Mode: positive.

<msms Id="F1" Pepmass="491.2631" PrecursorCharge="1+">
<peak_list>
<peak mz="55.0550" intensity="61" annotation="C4H7+"/>
<peak mz="67.0549" intensity="45" annotation="C5H7+"/>
<peak mz="79.0548" intensity="48" annotation="C6H7+"/>
<peak mz="81.0704" intensity="45" annotation="C6H9+"/>
<peak mz="83.0861" intensity="39" annotation="C6H11+"/>
<peak mz="91.0547" intensity="26" annotation="C7H7+"/>
<peak mz="93.0703" intensity="36" annotation="C7H9+"/>
<peak mz="97.1015" intensity="75" annotation="C7H13+"/>
<peak mz="107.0493" intensity="40" annotation="C7H7O+"/>
<peak mz="107.0857" intensity="39" annotation="C8H11+"/>
<peak mz="109.0650" intensity="22" annotation="C7H9O+"/>
<peak mz="121.0648" intensity="26" annotation="C8H9O+"/>
<peak mz="125.0961" intensity="59" annotation="C8H13O+"/>
<peak mz="189.1117" intensity="37" annotation="C9H17O4+"/>
<peak mz="219.1376" intensity="57" annotation="C14H19O2+"/>
<peak mz="445.2575" intensity="23" annotation="C26H37O6+ (loss of CH2O2)"/>
<peak mz="459.2737" intensity="48"/>
<peak mz="491.2632" intensity="100" annotation="C27H39O8+ (precursor)"/>
</peak_list>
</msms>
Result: The ion is C27H39O8+. Confidence 0.93. Collision energy 27.5.

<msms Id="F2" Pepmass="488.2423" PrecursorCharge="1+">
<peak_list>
<peak mz="57.0706" intensity="8" annotation="C4H9+"/>
<peak mz="67.0548" intensity="3"/>
<peak mz="71.0863" intensity="4"/>
<peak mz="81.0702" intensity="3"/>
<peak mz="85.1015" intensity="2"/>
<peak mz="95.0857" intensity="5" annotation="C7H11+"/>
<peak mz="249.0782" intensity="17" annotation="C16H11NO2+•"/>
<peak mz="277.0729" intensity="78" annotation="C17H11NO3+•"/>
<peak mz="292.0962" intensity="61" annotation="C18H14NO3+"/>
<peak mz="314.0800" intensity="2"/>
<peak mz="320.0912" intensity="100" annotation="C19H14NO4+"/>
<peak mz="342.0755" intensity="5"/>
<peak mz="488.2426" intensity="6" annotation="C30H34NO5+ (precursor)"/>
</peak_list>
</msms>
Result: The ion is best explained as C30H34NO5+. Collision energy 27.5.

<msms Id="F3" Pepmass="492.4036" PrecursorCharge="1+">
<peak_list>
<peak mz="57.0707" intensity="3"/>
<peak mz="69.0706" intensity="2"/>
<peak mz="105.0697" intensity="2"/>
<peak mz="109.0285" intensity="2"/>
<peak mz="361.3093" intensity="100" annotation="C24H41O2+"/>
<peak mz="362.3122" intensity="2"/>
</peak_list>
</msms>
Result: Ion formula probably C30H54NO4+. Confidence 0.59. Collision energy 27.5.

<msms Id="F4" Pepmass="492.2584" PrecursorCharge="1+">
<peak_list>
<peak mz="57.0706" intensity="3"/>
<peak mz="67.0549" intensity="2"/>
<peak mz="71.0862" intensity="4"/>
<peak mz="81.0704" intensity="3"/>
<peak mz="91.0546" intensity="8" annotation="C7H7+"/>
<peak mz="93.0703" intensity="13" annotation="C7H9+"/>
<peak mz="95.0495" intensity="4"/>
<peak mz="95.0859" intensity="4"/>
<peak mz="103.0545" intensity="7" annotation="C8H7+"/>
<peak mz="121.0648" intensity="100" annotation="C8H9O+"/>
<peak mz="148.0754" intensity="2"/>
<peak mz="258.1122" intensity="13" annotation="C15H16NO3+"/>
<peak mz="384.2159" intensity="27" annotation="C23H30NO4+"/>
<peak mz="412.2475" intensity="12" annotation="C25H34NO4+ (loss of CH4O4)"/>
<peak mz="430.2588" intensity="4" annotation="C25H36NO5+ (loss of CH2O3)"/>
<peak mz="474.2461" intensity="6"/>
<peak mz="492.2585" intensity="24" annotation="C26H38NO8+ (precursor)"/>
</peak_list>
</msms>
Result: Ion formula probably C26H38NO8+. Confidence 0.87. Collision energy 27.5.

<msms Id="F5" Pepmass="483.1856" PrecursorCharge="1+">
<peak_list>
<peak mz="69.0706" intensity="12" annotation="C5H9+"/>
<peak mz="79.0548" intensity="12" annotation="C6H7+"/>
<peak mz="85.0288" intensity="6" annotation="C4H5O2+"/>
<peak mz="97.0652" intensity="32" annotation="C6H9O+"/>
<peak mz="111.0805" intensity="6" annotation="C7H11O+"/>
<peak mz="133.0284" intensity="6" annotation="C8H5O2+"/>
<peak mz="161.0231" intensity="9" annotation="C9H5O3+"/>
<peak mz="163.0389" intensity="28" annotation="C9H7O3+"/>
<peak mz="173.0233" intensity="93"/>
<peak mz="177.0546" intensity="7" annotation="C10H9O3+"/>
<peak mz="191.0335" intensity="7" annotation="C10H7O4+"/>
<peak mz="205.0860" intensity="6" annotation="C12H13O3+"/>
<peak mz="207.1014" intensity="7" annotation="C12H15O3+"/>
<peak mz="215.0701" intensity="83" annotation="C13H11O3+"/>
<peak mz="241.0856" intensity="28" annotation="C15H13O3+"/>
<peak mz="259.0963" intensity="63" annotation="C15H15O4+"/>
<peak mz="273.1118" intensity="100" annotation="C16H17O4+"/>
<peak mz="483.1807" intensity="13"/>
</peak_list>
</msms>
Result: Ion C23H31O11+, likely [M+H]+ of C23H30O11; structure open. Confidence 0.75. Collision energy 27.5.

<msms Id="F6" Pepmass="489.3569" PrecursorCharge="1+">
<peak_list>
<peak mz="55.0550" intensity="15" annotation="C4H7+"/>
<peak mz="67.0549" intensity="62" annotation="C5H7+"/>
<peak mz="69.0706" intensity="9" annotation="C5H9+"/>
<peak mz="79.0548" intensity="23" annotation="C6H7+"/>
<peak mz="81.0704" intensity="29" annotation="C6H9+"/>
<peak mz="91.0546" intensity="18" annotation="C7H7+"/>
<peak mz="93.0703" intensity="27" annotation="C7H9+"/>
<peak mz="95.0859" intensity="22" annotation="C7H11+"/>
<peak mz="105.0701" intensity="20" annotation="C8H9+"/>
<peak mz="107.0857" intensity="16" annotation="C8H11+"/>
<peak mz="109.1013" intensity="33" annotation="C8H13+"/>
<peak mz="119.0856" intensity="21" annotation="C9H11+"/>
<peak mz="121.1013" intensity="11" annotation="C9H13+"/>
<peak mz="131.0855" intensity="10" annotation="C10H11+"/>
<peak mz="133.1011" intensity="13" annotation="C10H13+"/>
<peak mz="145.1010" intensity="11" annotation="C11H13+"/>
<peak mz="471.3469" intensity="9" annotation="C30H47O4+ (loss of H2O)"/>
<peak mz="489.3573" intensity="100" annotation="C30H49O5+ (precursor)"/>
</peak_list>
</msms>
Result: The ion is C30H49O5+. Confidence 1.00. Collision energy 27.5.

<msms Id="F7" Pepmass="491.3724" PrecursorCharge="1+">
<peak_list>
<peak mz="57.0343" intensity="10" annotation="C3H5O+"/>
<peak mz="57.0706" intensity="22" annotation="C4H9+"/>
<peak mz="67.0549" intensity="13" annotation="C5H7+"/>
<peak mz="71.0862" intensity="32" annotation="C5H11+"/>
<peak mz="81.0704" intensity="24" annotation="C6H9+"/>
<peak mz="85.1018" intensity="15" annotation="C6H13+"/>
<peak mz="95.0860" intensity="25" annotation="C7H11+"/>
<peak mz="155.1429" intensity="13" annotation="C10H19O+"/>
<peak mz="237.1847" intensity="15" annotation="C15H25O2+"/>
<peak mz="245.1898" intensity="12" annotation="C17H25O+"/>
<peak mz="263.2004" intensity="10" annotation="C17H27O2+"/>
<peak mz="293.2106" intensity="13" annotation="C18H29O3+"/>
<peak mz="301.2159" intensity="28" annotation="C20H29O2+"/>
<peak mz="319.2265" intensity="34" annotation="C20H31O3+"/>
<peak mz="399.3253" intensity="38" annotation="C27H43O2+ (loss of C3H8O3)"/>
<peak mz="417.3357" intensity="12" annotation="C27H45O3+ (loss of C3H6O2)"/>
<peak mz="473.3623" intensity="26" annotation="C30H49O4+ (loss of H2O)"/>
<peak mz="491.3725" intensity="100" annotation="C30H51O5+ (precursor)"/>
</peak_list>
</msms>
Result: The ion is C30H51O5+. Confidence 0.97. Collision energy 27.5.

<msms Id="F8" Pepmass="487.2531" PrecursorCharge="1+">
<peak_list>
<peak mz="69.0342" intensity="5" annotation="C4H5O+"/>
<peak mz="79.0548" intensity="6" annotation="C6H7+"/>
<peak mz="81.0705" intensity="8" annotation="C6H9+"/>
<peak mz="89.0602" intensity="9" annotation="C4H9O2+"/>
<peak mz="97.0651" intensity="5" annotation="C6H9O+"/>
<peak mz="105.0701" intensity="6" annotation="C8H9+"/>
<peak mz="107.0858" intensity="19" annotation="C8H11+"/>
<peak mz="121.1013" intensity="10" annotation="C9H13+"/>
<peak mz="133.1011" intensity="100" annotation="C10H13+"/>
<peak mz="135.0802" intensity="8" annotation="C9H11O+"/>
<peak mz="137.0959" intensity="47" annotation="C9H13O+"/>
<peak mz="149.1323" intensity="8" annotation="C11H17+"/>
<peak mz="163.0387" intensity="12" annotation="C9H7O3+"/>
<peak mz="164.0423" intensity="5"/>
<peak mz="191.1428" intensity="65" annotation="C13H19O+"/>
<peak mz="209.1535" intensity="8" annotation="C13H21O2+"/>
<peak mz="259.0963" intensity="11" annotation="C15H15O4+"/>
<peak mz="260.0997" intensity="18"/>
</peak_list>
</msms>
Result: The ion is C24H39O10+. Class: Fatty Acyls. Confidence 1.00. Collision energy 27.5.

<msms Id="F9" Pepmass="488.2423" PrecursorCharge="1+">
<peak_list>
<peak mz="87.0445" intensity="4"/>
<peak mz="248.0706" intensity="2"/>
<peak mz="262.0858" intensity="4"/>
<peak mz="263.0936" intensity="39" annotation="C17H13NO2+•"/>
<peak mz="291.0884" intensity="100" annotation="C18H13NO3+•"/>
<peak mz="302.0807" intensity="2"/>
<peak mz="306.1119" intensity="89" annotation="C19H16NO3+"/>
<peak mz="334.1067" intensity="99" annotation="C20H16NO4+"/>
<peak mz="488.2438" intensity="3" annotation="C30H34NO5+ (precursor)"/>
</peak_list>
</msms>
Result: Level 4: C30H34NO5+. Collision energy 27.5.

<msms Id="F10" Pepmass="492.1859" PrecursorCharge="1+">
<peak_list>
<peak mz="91.0547" intensity="3"/>
<peak mz="93.0703" intensity="5" annotation="C7H9+"/>
<peak mz="103.0545" intensity="4"/>
<peak mz="121.0649" intensity="100" annotation="C8H9O+"/>
<peak mz="138.0912" intensity="32"/>
<peak mz="163.0387" intensity="4"/>
</peak_list>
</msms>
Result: The ion is best explained as C24H30NO10+. Collision energy 27.5.

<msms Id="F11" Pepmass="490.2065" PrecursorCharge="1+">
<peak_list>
<peak mz="69.0341" intensity="3"/>
<peak mz="85.0288" intensity="8" annotation="C4H5O2+"/>
<peak mz="97.0283" intensity="2"/>
<peak mz="236.0826" intensity="3"/>
<peak mz="237.0905" intensity="15" annotation="C16H13O2+"/>
<peak mz="251.1062" intensity="3"/>
<peak mz="253.0858" intensity="6" annotation="C16H13O3+"/>
<peak mz="265.0855" intensity="48" annotation="C17H13O3+"/>
<peak mz="279.1021" intensity="3"/>
<peak mz="280.1089" intensity="93" annotation="C18H16O3+•"/>
<peak mz="281.0806" intensity="38" annotation="C17H13O4+"/>
<peak mz="281.1115" intensity="4"/>
<peak mz="296.1038" intensity="52" annotation="C18H16O4+•"/>
<peak mz="298.0424" intensity="2"/>
<peak mz="311.1272" intensity="100" annotation="C19H19O4+"/>
<peak mz="312.1298" intensity="2"/>
<peak mz="473.1802" intensity="39" annotation="C25H29O9+ (loss of NH3)"/>
<peak mz="490.2076" intensity="3" annotation="C25H32NO9+ (precursor)"/>
</peak_list>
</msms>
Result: The ion is C25H32NO9+. Class: Aporphines. Confidence 0.95. Collision energy 27.5.

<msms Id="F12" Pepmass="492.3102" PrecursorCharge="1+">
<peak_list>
<peak mz="57.0707" intensity="4"/>
<peak mz="79.0549" intensity="7" annotation="C6H7+"/>
<peak mz="81.0700" intensity="3"/>
<peak mz="95.0860" intensity="3"/>
<peak mz="103.0546" intensity="6" annotation="C8H7+"/>
<peak mz="105.0702" intensity="87" annotation="C8H9+"/>
<peak mz="189.0696" intensity="52" annotation="C15H9+"/>
<peak mz="217.0646" intensity="100" annotation="C16H9O+"/>
<peak mz="218.0690" intensity="4"/>
<peak mz="226.2164" intensity="16" annotation="C14H28NO+"/>
<peak mz="234.0677" intensity="4"/>
<peak mz="249.0910" intensity="50" annotation="C17H13O2+"/>
<peak mz="260.1071" intensity="5" annotation="C18H14NO+"/>
<peak mz="261.0778" intensity="19" annotation="C17H11NO2+•"/>
<peak mz="276.1015" intensity="23" annotation="C18H14NO2+"/>
<peak mz="442.2738" intensity="4"/>
<peak mz="474.2999" intensity="28" annotation="C31H40NO3+ (loss of H2O)"/>
<peak mz="492.3118" intensity="18" annotation="C31H42NO4+ (precursor)"/>
</peak_list>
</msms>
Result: Ion formula probably C31H42NO4+. Confidence 0.83. Collision energy 27.5.

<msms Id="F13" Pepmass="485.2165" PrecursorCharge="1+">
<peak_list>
<peak mz="67.0550" intensity="9" annotation="C5H7+"/>
<peak mz="69.0704" intensity="5" annotation="C5H9+"/>
<peak mz="79.0547" intensity="5" annotation="C6H7+"/>
<peak mz="81.0705" intensity="12" annotation="C6H9+"/>
<peak mz="95.0496" intensity="9" annotation="C6H7O+"/>
<peak mz="107.0495" intensity="8" annotation="C7H7O+"/>
<peak mz="123.0441" intensity="85" annotation="C7H7O2+"/>
<peak mz="135.0438" intensity="6" annotation="C8H7O2+"/>
<peak mz="139.0389" intensity="14" annotation="C7H7O3+"/>
<peak mz="147.0438" intensity="7" annotation="C9H7O2+"/>
<peak mz="151.0388" intensity="100" annotation="C8H7O3+"/>
<peak mz="153.0543" intensity="14" annotation="C8H9O3+"/>
<peak mz="163.0388" intensity="28" annotation="C9H7O3+"/>
<peak mz="181.0493" intensity="98" annotation="C9H9O4+"/>
<peak mz="277.1797" intensity="7" annotation="C17H25O3+"/>
<peak mz="305.1741" intensity="56" annotation="C18H25O4+"/>
<peak mz="413.2690" intensity="12"/>
<peak mz="485.2164" intensity="47" annotation="C27H33O8+ (precursor)"/>
</peak_list>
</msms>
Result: Ion formula probably C27H33O8+. Confidence 0.83. Collision energy 27.5.

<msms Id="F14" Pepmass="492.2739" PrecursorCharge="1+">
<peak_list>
<peak mz="67.0549" intensity="12" annotation="C5H7+"/>
<peak mz="79.0547" intensity="4" annotation="C6H7+"/>
<peak mz="81.0704" intensity="9" annotation="C6H9+"/>
<peak mz="95.0860" intensity="7" annotation="C7H11+"/>
<peak mz="105.0701" intensity="34" annotation="C8H9+"/>
<peak mz="109.1015" intensity="6" annotation="C8H13+"/>
<peak mz="178.0775" intensity="10" annotation="C14H10+•"/>
<peak mz="205.0651" intensity="10" annotation="C15H9O+"/>
<peak mz="206.0728" intensity="10" annotation="C15H10O+•"/>
<peak mz="234.0673" intensity="32" annotation="C16H10O2+•"/>
<peak mz="261.0543" intensity="4"/>
<peak mz="262.0623" intensity="7"/>
<peak mz="271.0987" intensity="4"/>
<peak mz="277.0856" intensity="100" annotation="C18H13O3+"/>
<peak mz="302.1168" intensity="12" annotation="C20H16NO2+"/>
<peak mz="320.1275" intensity="12" annotation="C20H18NO3+"/>
<peak mz="456.2508" intensity="5"/>
<peak mz="474.2637" intensity="39" annotation="C30H36NO4+ (loss of H2O)"/>
</peak_list>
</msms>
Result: Ion formula probably C30H38NO5+. Confidence 0.59. Collision energy 27.5.

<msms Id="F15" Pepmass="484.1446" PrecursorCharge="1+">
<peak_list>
<peak mz="69.0341" intensity="3"/>
<peak mz="71.0498" intensity="2"/>
<peak mz="85.0290" intensity="4"/>
<peak mz="89.0602" intensity="9" annotation="C4H9O2+"/>
<peak mz="97.0287" intensity="4" annotation="C5H5O2+"/>
<peak mz="127.0390" intensity="3"/>
<peak mz="132.0443" intensity="4" annotation="C8H6NO+"/>
<peak mz="145.0494" intensity="3"/>
<peak mz="178.0497" intensity="48" annotation="C9H8NO3+"/>
<peak mz="206.0446" intensity="100" annotation="C10H8NO4+"/>
<peak mz="484.1441" intensity="7" annotation="C21H26NO12+ (precursor)"/>
</peak_list>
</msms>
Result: The ion is C21H26NO12+. Confidence 0.93. Collision energy 27.5.

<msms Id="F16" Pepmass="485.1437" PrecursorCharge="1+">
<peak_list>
<peak mz="91.0547" intensity="12" annotation="C7H7+"/>
<peak mz="119.0492" intensity="26" annotation="C8H7O+"/>
<peak mz="147.0438" intensity="100" annotation="C9H7O2+"/>
<peak mz="148.0474" intensity="2"/>
<peak mz="303.0858" intensity="2"/>
<peak mz="467.1322" intensity="2"/>
</peak_list>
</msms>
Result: The ion is C25H25O10+. Confidence 0.98. Collision energy 27.5.

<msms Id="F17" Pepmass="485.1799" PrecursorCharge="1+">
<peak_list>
<peak mz="69.0705" intensity="4" annotation="C5H9+"/>
<peak mz="81.0703" intensity="4" annotation="C6H9+"/>
<peak mz="153.0180" intensity="20" annotation="C7H5O4+"/>
<peak mz="203.0335" intensity="4" annotation="C11H7O4+"/>
<peak mz="215.0333" intensity="5" annotation="C12H7O4+"/>
<peak mz="273.0387" intensity="5" annotation="C14H9O6+"/>
<peak mz="285.0393" intensity="5" annotation="C15H9O6+"/>
<peak mz="301.0335" intensity="4" annotation="C15H9O7+"/>
<peak mz="303.0491" intensity="7" annotation="C15H11O7+"/>
<peak mz="313.0336" intensity="45" annotation="C16H9O7+"/>
<peak mz="326.0413" intensity="4"/>
<peak mz="327.0494" intensity="17" annotation="C17H11O7+"/>
<peak mz="329.0283" intensity="7" annotation="C16H9O8+"/>
<peak mz="339.0501" intensity="5" annotation="C18H11O7+"/>
<peak mz="355.0442" intensity="18" annotation="C18H11O8+"/>
<peak mz="439.1743" intensity="10" annotation="C25H27O7+ (loss of CH2O2)"/>
<peak mz="467.1695" intensity="100" annotation="C26H27O8+ (loss of H2O)"/>
<peak mz="485.1799" intensity="60" annotation="C26H29O9+ (precursor)"/>
</peak_list>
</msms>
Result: The ion is C26H29O9+. Confidence 1.00. Collision energy 27.5.

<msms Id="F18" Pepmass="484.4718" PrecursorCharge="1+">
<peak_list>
<peak mz="57.0707" intensity="14" annotation="C4H9+"/>
<peak mz="69.0706" intensity="2" annotation="C5H9+"/>
<peak mz="70.0658" intensity="13"/>
<peak mz="71.0862" intensity="7" annotation="C5H11+"/>
<peak mz="81.0704" intensity="2" annotation="C6H9+"/>
<peak mz="83.0860" intensity="2" annotation="C6H11+"/>
<peak mz="85.1017" intensity="3" annotation="C6H13+"/>
<peak mz="88.0762" intensity="18"/>
<peak mz="95.0859" intensity="3" annotation="C7H11+"/>
<peak mz="102.0916" intensity="12"/>
<peak mz="200.2007" intensity="24" annotation="C12H26NO+"/>
<peak mz="218.2108" intensity="2" annotation="C12H28NO2+"/>
<peak mz="228.2320" intensity="21" annotation="C14H30NO+"/>
<peak mz="246.2430" intensity="2" annotation="C14H32NO2+"/>
<peak mz="256.2638" intensity="2" annotation="C16H34NO+"/>
<peak mz="283.2628" intensity="22" annotation="C18H35O2+"/>
<peak mz="311.2939" intensity="24" annotation="C20H39O2+"/>
<peak mz="484.4719" intensity="100" annotation="C30H62NO3+ (precursor)"/>
</peak_list>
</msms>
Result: The ion is C30H62NO3+. Confidence 0.97. Collision energy 27.5.

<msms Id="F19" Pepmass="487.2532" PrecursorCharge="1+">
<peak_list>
<peak mz="69.0342" intensity="18" annotation="C4H5O+"/>
<peak mz="81.0341" intensity="10" annotation="C5H5O+"/>
<peak mz="83.0498" intensity="10" annotation="C5H7O+"/>
<peak mz="85.0289" intensity="15" annotation="C4H5O2+"/>
<peak mz="89.0601" intensity="19" annotation="C4H9O2+"/>
<peak mz="97.0287" intensity="11" annotation="C5H5O2+"/>
<peak mz="99.0443" intensity="9" annotation="C5H7O2+"/>
<peak mz="107.0858" intensity="11" annotation="C8H11+"/>
<peak mz="109.0285" intensity="10" annotation="C6H5O2+"/>
<peak mz="121.1013" intensity="12" annotation="C9H13+"/>
<peak mz="125.0960" intensity="12" annotation="C8H13O+"/>
<peak mz="127.0389" intensity="12" annotation="C6H7O3+"/>
<peak mz="135.0804" intensity="15" annotation="C9H11O+"/>
<peak mz="149.0959" intensity="14" annotation="C10H13O+"/>
<peak mz="173.1324" intensity="20" annotation="C13H17+"/>
<peak mz="191.1428" intensity="82" annotation="C13H19O+"/>
<peak mz="209.1534" intensity="100" annotation="C13H21O2+"/>
<peak mz="487.2546" intensity="14" annotation="C24H39O10+ (precursor)"/>
</peak_list>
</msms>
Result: The ion is C24H39O10+. Confidence 0.93. Collision energy 27.5.

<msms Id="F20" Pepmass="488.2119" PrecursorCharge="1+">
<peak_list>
<peak mz="57.0706" intensity="26" annotation="C4H9+"/>
<peak mz="67.0549" intensity="18" annotation="C5H7+"/>
<peak mz="69.0706" intensity="23" annotation="C5H9+"/>
<peak mz="71.0862" intensity="32" annotation="C5H11+"/>
<peak mz="81.0704" intensity="27" annotation="C6H9+"/>
<peak mz="95.0860" intensity="24" annotation="C7H11+"/>
<peak mz="99.0081" intensity="15" annotation="C4H3O3+"/>
<peak mz="110.0238" intensity="16" annotation="C5H4NO2+"/>
<peak mz="138.0183" intensity="24" annotation="C6H4NO3+"/>
<peak mz="254.0656" intensity="25" annotation="C11H12NO6+"/>
<peak mz="264.1595" intensity="27" annotation="C15H22NO3+"/>
<peak mz="316.1536" intensity="27"/>
<peak mz="362.1588" intensity="19" annotation="C19H24NO6+"/>
<peak mz="380.1693" intensity="56"/>
<peak mz="408.2009" intensity="38" annotation="C21H30NO7+ (loss of CH4O4)"/>
<peak mz="442.2057" intensity="15"/>
<peak mz="470.2016" intensity="85" annotation="C22H32NO10+ (loss of H2O)"/>
<peak mz="488.2120" intensity="100" annotation="C22H34NO11+ (precursor)"/>
</peak_list>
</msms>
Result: Ion formula probably C22H34NO11+. Confidence 0.83. Collision energy 27.5.

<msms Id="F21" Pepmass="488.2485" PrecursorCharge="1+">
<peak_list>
<peak mz="55.0550" intensity="13" annotation="C4H7+"/>
<peak mz="57.0707" intensity="37" annotation="C4H9+"/>
<peak mz="67.0549" intensity="17" annotation="C5H7+"/>
<peak mz="71.0862" intensity="20" annotation="C5H11+"/>
<peak mz="81.0705" intensity="15" annotation="C6H9+"/>
<peak mz="85.1017" intensity="13" annotation="C6H13+"/>
<peak mz="88.0397" intensity="13" annotation="C3H6NO2+"/>
<peak mz="95.0859" intensity="29" annotation="C7H11+"/>
<peak mz="116.0343" intensity="26" annotation="C4H6NO3+"/>
<peak mz="152.0341" intensity="23" annotation="C7H6NO3+"/>
<peak mz="180.0293" intensity="16" annotation="C8H6NO4+"/>
<peak mz="180.0650" intensity="15" annotation="C9H10NO3+"/>
<peak mz="226.0701" intensity="21"/>
<peak mz="334.2012" intensity="31" annotation="C19H28NO4+"/>
<peak mz="380.2062" intensity="53" annotation="C20H30NO6+"/>
<peak mz="408.2375" intensity="38" annotation="C22H34NO6+ (loss of CH4O4)"/>
<peak mz="470.2393" intensity="63" annotation="C23H36NO9+ (loss of H2O)"/>
<peak mz="488.2482" intensity="100" annotation="C23H38NO10+ (precursor)"/>
</peak_list>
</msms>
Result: The ion is C23H38NO10+. Confidence 0.97. Collision energy 27.5.

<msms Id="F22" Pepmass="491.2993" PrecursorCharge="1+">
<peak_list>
<peak mz="55.0550" intensity="34" annotation="C4H7+"/>
<peak mz="67.0549" intensity="70" annotation="C5H7+"/>
<peak mz="79.0548" intensity="77" annotation="C6H7+"/>
<peak mz="81.0341" intensity="67" annotation="C5H5O+"/>
<peak mz="81.0704" intensity="71" annotation="C6H9+"/>
<peak mz="91.0546" intensity="100" annotation="C7H7+"/>
<peak mz="93.0703" intensity="67" annotation="C7H9+"/>
<peak mz="95.0495" intensity="43" annotation="C6H7O+"/>
<peak mz="95.0859" intensity="33" annotation="C7H11+"/>
<peak mz="105.0338" intensity="33" annotation="C7H5O+"/>
<peak mz="105.0701" intensity="56" annotation="C8H9+"/>
<peak mz="119.0856" intensity="41" annotation="C9H11+"/>
<peak mz="147.1167" intensity="41" annotation="C11H15+"/>
<peak mz="193.1221" intensity="38" annotation="C12H17O2+"/>
<peak mz="267.1584" intensity="36" annotation="C15H23O4+"/>
<peak mz="281.1744" intensity="28" annotation="C16H25O4+"/>
<peak mz="473.2892" intensity="82" annotation="C28H41O6+ (loss of H2O)"/>
<peak mz="491.3017" intensity="51" annotation="C28H43O7+ (precursor)"/>
</peak_list>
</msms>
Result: The ion is C28H43O7+. Confidence 0.93. Collision energy 27.5.

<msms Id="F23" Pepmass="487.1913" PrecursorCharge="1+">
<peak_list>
<peak mz="57.0342" intensity="3"/>
<peak mz="69.0342" intensity="14" annotation="C4H5O+"/>
<peak mz="71.0497" intensity="5" annotation="C4H7O+"/>
<peak mz="81.0340" intensity="16" annotation="C5H5O+"/>
<peak mz="85.0288" intensity="4"/>
<peak mz="99.0444" intensity="8" annotation="C5H7O2+"/>
<peak mz="117.0546" intensity="2"/>
<peak mz="118.0652" intensity="2"/>
<peak mz="145.0760" intensity="4"/>
<peak mz="147.0913" intensity="6" annotation="C9H11N2+"/>
<peak mz="173.0709" intensity="10" annotation="C10H9N2O+"/>
<peak mz="175.0866" intensity="8" annotation="C10H11N2O+"/>
<peak mz="191.0813" intensity="100" annotation="C10H11N2O2+"/>
<peak mz="307.1282" intensity="27" annotation="C15H19N2O5+"/>
<peak mz="325.1389" intensity="94" annotation="C15H21N2O6+"/>
<peak mz="326.1423" intensity="2"/>
</peak_list>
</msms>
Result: The ion is C21H31N2O11+. Confidence 0.94. Collision energy 27.5.

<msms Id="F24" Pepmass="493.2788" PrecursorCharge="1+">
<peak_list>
<peak mz="55.0550" intensity="21" annotation="C4H7+"/>
<peak mz="67.0549" intensity="26" annotation="C5H7+"/>
<peak mz="79.0548" intensity="31" annotation="C6H7+"/>
<peak mz="81.0340" intensity="42" annotation="C5H5O+"/>
<peak mz="81.0704" intensity="29" annotation="C6H9+"/>
<peak mz="83.0497" intensity="16" annotation="C5H7O+"/>
<peak mz="83.0861" intensity="19" annotation="C6H11+"/>
<peak mz="85.0289" intensity="21" annotation="C4H5O2+"/>
<peak mz="91.0546" intensity="29" annotation="C7H7+"/>
<peak mz="93.0703" intensity="27" annotation="C7H9+"/>
<peak mz="95.0495" intensity="23" annotation="C6H7O+"/>
<peak mz="105.0701" intensity="21" annotation="C8H9+"/>
<peak mz="107.0856" intensity="13" annotation="C8H11+"/>
<peak mz="119.0856" intensity="17" annotation="C9H11+"/>
<peak mz="163.1115" intensity="17" annotation="C11H15O+"/>
<peak mz="193.1220" intensity="37" annotation="C12H17O2+"/>
<peak mz="211.1325" intensity="43" annotation="C12H19O3+"/>
<peak mz="493.2789" intensity="100" annotation="C27H41O8+ (precursor)"/>
</peak_list>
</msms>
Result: Ion formula probably C27H41O8+. Confidence 0.81. Collision energy 27.5.

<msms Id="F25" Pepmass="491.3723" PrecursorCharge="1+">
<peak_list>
<peak mz="57.0343" intensity="21" annotation="C3H5O+"/>
<peak mz="57.0706" intensity="31" annotation="C4H9+"/>
<peak mz="67.0549" intensity="17" annotation="C5H7+"/>
<peak mz="71.0862" intensity="39" annotation="C5H11+"/>
<peak mz="81.0704" intensity="30" annotation="C6H9+"/>
<peak mz="85.1016" intensity="20" annotation="C6H13+"/>
<peak mz="95.0859" intensity="31" annotation="C7H11+"/>
<peak mz="155.1428" intensity="20" annotation="C10H19O+"/>
<peak mz="165.0910" intensity="17" annotation="C10H13O2+"/>
<peak mz="237.1845" intensity="100" annotation="C15H25O2+"/>
<peak mz="245.1900" intensity="25" annotation="C17H25O+"/>
<peak mz="293.2105" intensity="56" annotation="C18H29O3+"/>
<peak mz="301.2160" intensity="23" annotation="C20H29O2+"/>
<peak mz="319.2264" intensity="37" annotation="C20H31O3+"/>
<peak mz="337.2368" intensity="26" annotation="C20H33O4+"/>
<peak mz="399.3251" intensity="85" annotation="C27H43O2+ (loss of C3H8O3)"/>
<peak mz="473.3621" intensity="29" annotation="C30H49O4+ (loss of H2O)"/>
<peak mz="491.3703" intensity="22" annotation="C30H51O5+ (precursor)"/>
</peak_list>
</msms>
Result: The ion is C30H51O5+. Confidence 0.97. Collision energy 27.5.

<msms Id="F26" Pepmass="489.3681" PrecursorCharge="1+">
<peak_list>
<peak mz="84.0449" intensity="10" annotation="C4H6NO+"/>
<peak mz="85.0289" intensity="19" annotation="C4H5O2+"/>
<peak mz="95.0133" intensity="2"/>
<peak mz="102.0552" intensity="9" annotation="C4H8NO2+"/>
<peak mz="130.0498" intensity="69" annotation="C5H8NO3+"/>
<peak mz="248.2006" intensity="10" annotation="C16H26NO+"/>
<peak mz="260.2003" intensity="2"/>
<peak mz="360.3254" intensity="100" annotation="C24H42NO+"/>
<peak mz="472.3411" intensity="2"/>
<peak mz="489.3682" intensity="44" annotation="C29H49N2O4+ (precursor)"/>
</peak_list>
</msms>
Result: Ion formula probably C29H49N2O4+. Confidence 0.79. Collision energy 27.5.

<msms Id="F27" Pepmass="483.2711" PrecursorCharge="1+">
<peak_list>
<peak mz="55.0550" intensity="19" annotation="C4H7+"/>
<peak mz="57.0343" intensity="8" annotation="C3H5O+"/>
<peak mz="57.0706" intensity="9" annotation="C4H9+"/>
<peak mz="67.0549" intensity="3"/>
<peak mz="69.0706" intensity="23" annotation="C5H9+"/>
<peak mz="70.0188" intensity="4"/>
<peak mz="71.0861" intensity="7" annotation="C5H11+"/>
<peak mz="81.0705" intensity="5" annotation="C6H9+"/>
<peak mz="83.0861" intensity="19" annotation="C6H11+"/>
<peak mz="93.0702" intensity="3"/>
<peak mz="95.0859" intensity="4" annotation="C7H11+"/>
<peak mz="97.1015" intensity="13" annotation="C7H13+"/>
<peak mz="98.9845" intensity="9" annotation="H4O4P+"/>
<peak mz="107.0858" intensity="3"/>
<peak mz="111.1169" intensity="4"/>
<peak mz="121.1014" intensity="3"/>
<peak mz="155.0104" intensity="4"/>
<peak mz="311.2576" intensity="100" annotation="C19H35O3+"/>
</peak_list>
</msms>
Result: Ion C22H44O9P+, likely [M+H]+ of C22H43O9P; structure open. Class: Glycerophospholipids. Confidence 0.98. Collision energy 27.5.

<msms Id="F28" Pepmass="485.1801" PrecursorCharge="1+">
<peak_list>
<peak mz="69.0705" intensity="5" annotation="C5H9+"/>
<peak mz="81.0704" intensity="5" annotation="C6H9+"/>
<peak mz="153.0180" intensity="23" annotation="C7H5O4+"/>
<peak mz="215.0335" intensity="6" annotation="C12H7O4+"/>
<peak mz="229.0492" intensity="4" annotation="C13H9O4+"/>
<peak mz="273.0386" intensity="5" annotation="C14H9O6+"/>
<peak mz="285.0388" intensity="6" annotation="C15H9O6+"/>
<peak mz="301.0334" intensity="5"/>
<peak mz="303.0494" intensity="8" annotation="C15H11O7+"/>
<peak mz="313.0336" intensity="54" annotation="C16H9O7+"/>
<peak mz="326.0416" intensity="5"/>
<peak mz="327.0493" intensity="18" annotation="C17H11O7+"/>
<peak mz="329.0284" intensity="9" annotation="C16H9O8+"/>
<peak mz="339.0493" intensity="5" annotation="C18H11O7+"/>
<peak mz="355.0441" intensity="19" annotation="C18H11O8+"/>
<peak mz="439.1747" intensity="12" annotation="C25H27O7+ (loss of CH2O2)"/>
<peak mz="467.1694" intensity="100" annotation="C26H27O8+ (loss of H2O)"/>
<peak mz="485.1799" intensity="62" annotation="C26H29O9+ (precursor)"/>
</peak_list>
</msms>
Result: The ion is C26H29O9+. Confidence 1.00. Collision energy 27.5.

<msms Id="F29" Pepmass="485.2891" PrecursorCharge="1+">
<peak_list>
<peak mz="91.0546" intensity="44" annotation="C7H7+"/>
<peak mz="104.0623" intensity="3"/>
<peak mz="105.0701" intensity="8" annotation="C8H9+"/>
<peak mz="133.1010" intensity="100" annotation="C10H13+"/>
<peak mz="147.0802" intensity="3" annotation="C10H11O+"/>
<peak mz="149.0959" intensity="3" annotation="C10H13O+"/>
<peak mz="171.1014" intensity="2"/>
</peak_list>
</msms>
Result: Level 3: C29H40O6 | [M+H]+ | CCCc1ccc(C2OC(C(O)CO)C3OC(c4ccc(CCC)cc4)OC(CCC)C3O2)cc1 or isomer. Class: Benzenoids / Benzene and substituted derivatives. Collision energy 27.5.

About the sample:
Species named by the depositors: Houttuynia cordata
MS platform: Q Exactive
Data set: Reference metabolome of Houttuynia cordata, several tissues, redundant spectra removed
